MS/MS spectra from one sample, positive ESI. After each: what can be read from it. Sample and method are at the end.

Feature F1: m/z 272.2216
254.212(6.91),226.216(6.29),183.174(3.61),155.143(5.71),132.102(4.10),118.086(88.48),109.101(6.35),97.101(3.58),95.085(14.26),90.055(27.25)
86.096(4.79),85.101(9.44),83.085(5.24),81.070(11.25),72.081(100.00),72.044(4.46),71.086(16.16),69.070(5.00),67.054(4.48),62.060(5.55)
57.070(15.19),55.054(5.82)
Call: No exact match. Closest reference: a known compound, CCCCCCCCCCCCCC(=O)NC(CCC)C(=O)O ([M+H]+ 328.2846), shifted by -56.0626 (-C4H8). So [M+H]+ of C15H29NO3. Reads as C4H8 fewer (shorter chain). The formula is firmer than the structure. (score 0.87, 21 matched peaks). Retention time: 6.0 min.
Annotated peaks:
  m/z 254.212 C15H28NO2+ (loss of H2O)
  m/z 226.216 C14H28NO+ (loss of CH2O2)
  m/z 155.143 C10H19O+
  m/z 132.102 C6H14NO2+
  m/z 118.086 C5H12NO2+
  m/z 109.101 C8H13+
  m/z 97.101 C7H13+
  m/z 95.085 C7H11+
  m/z 90.055 C3H8NO2+
  m/z 86.096 C5H12N+
  m/z 85.101 C6H13+
  m/z 83.085 C6H11+
  m/z 81.070 C6H9+
  m/z 72.081 C4H10N+
  m/z 71.086 C5H11+
  m/z 69.070 C5H9+
  m/z 67.054 C5H7+
  m/z 57.070 C4H9+
  m/z 55.054 C4H7+

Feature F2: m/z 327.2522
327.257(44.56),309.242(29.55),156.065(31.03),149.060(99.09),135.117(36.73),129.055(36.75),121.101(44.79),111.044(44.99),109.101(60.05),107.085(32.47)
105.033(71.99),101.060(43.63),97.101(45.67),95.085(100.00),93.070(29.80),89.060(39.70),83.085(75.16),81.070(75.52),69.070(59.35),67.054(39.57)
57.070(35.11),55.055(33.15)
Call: C19H35O4+; most likely C19H34O4 as [M+H]+. No structure assigned. (p = 0.85). Retention time: 6.0 min.
Annotated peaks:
  m/z 309.242 C19H33O3+ (loss of H2O)
  m/z 149.060 C9H9O2+
  m/z 135.117 C10H15+
  m/z 129.055 C6H9O3+
  m/z 121.101 C9H13+
  m/z 111.044 C6H7O2+
  m/z 109.101 C8H13+
  m/z 107.085 C8H11+
  m/z 105.033 C7H5O+
  m/z 101.060 C5H9O2+
  m/z 97.101 C7H13+
  m/z 95.085 C7H11+
  m/z 93.070 C7H9+
  m/z 83.085 C6H11+
  m/z 81.070 C6H9+
  m/z 69.070 C5H9+
  m/z 67.054 C5H7+
  m/z 57.070 C4H9+
  m/z 55.055 C4H7+

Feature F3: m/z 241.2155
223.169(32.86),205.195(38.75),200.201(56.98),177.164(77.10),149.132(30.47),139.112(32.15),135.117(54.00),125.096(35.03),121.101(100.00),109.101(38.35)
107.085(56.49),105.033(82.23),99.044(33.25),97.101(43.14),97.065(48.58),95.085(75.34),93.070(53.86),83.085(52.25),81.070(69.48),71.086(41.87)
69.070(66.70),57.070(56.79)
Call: C15H29O2+; most likely C15H28O2 as [M+H]+. No structure assigned. Likely class: Fatty Acyls. (p = 0.93). Retention time: 6.0 min.
Annotated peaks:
  m/z 205.195 C15H25+ (loss of 2 H2O)
  m/z 177.164 C13H21+ (loss of C2H8O2)
  m/z 139.112 C9H15O+
  m/z 125.096 C8H13O+
  m/z 121.101 C9H13+
  m/z 109.101 C8H13+
  m/z 107.085 C8H11+
  m/z 99.044 C5H7O2+
  m/z 97.101 C7H13+
  m/z 97.065 C6H9O+
  m/z 95.085 C7H11+
  m/z 93.070 C7H9+
  m/z 83.085 C6H11+
  m/z 81.070 C6H9+
  m/z 71.086 C5H11+
  m/z 69.070 C5H9+
  m/z 57.070 C4H9+

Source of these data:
Acquired on: Q Exactive
Sample metadata: run type: pooled QC; method: C18 positive ESI Q Exactive Plus
Project: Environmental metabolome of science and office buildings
